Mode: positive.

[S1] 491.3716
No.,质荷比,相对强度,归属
1,95.0843,32,C7H11+
2,109.1012,40,C8H13+
3,221.1524,13,C14H21O2+
4,225.1637,14,C17H21+
5,233.2230,14,
6,291.2343,14,
7,319.2602,17,
8,325.2481,18,
9,331.2634,32,C22H35O2+
10,341.2489,23,
11,343.2630,70,C23H35O2+
12,359.2592,19,
13,359.2940,14,C24H39O2+
14,361.2714,31,C23H37O3+
15,363.2505,14,C22H35O4+
16,377.2667,51,C23H37O4+
17,379.2820,28,C23H39O4+
18,419.3303,19,C30H43O+ (H8O4 lost)
19,437.3398,51,C30H45O2+ (3 H2O lost)
20,455.3510,74,C30H47O3+ (2 H2O lost)
21,473.3598,100,C30H49O4+ (H2O lost)
22,474.3621,14,
Call: Ion formula probably C30H51O5+.

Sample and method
Species: Homo sapiens
Mass spectrometer: 6545 Q-TOF LC/MS
Study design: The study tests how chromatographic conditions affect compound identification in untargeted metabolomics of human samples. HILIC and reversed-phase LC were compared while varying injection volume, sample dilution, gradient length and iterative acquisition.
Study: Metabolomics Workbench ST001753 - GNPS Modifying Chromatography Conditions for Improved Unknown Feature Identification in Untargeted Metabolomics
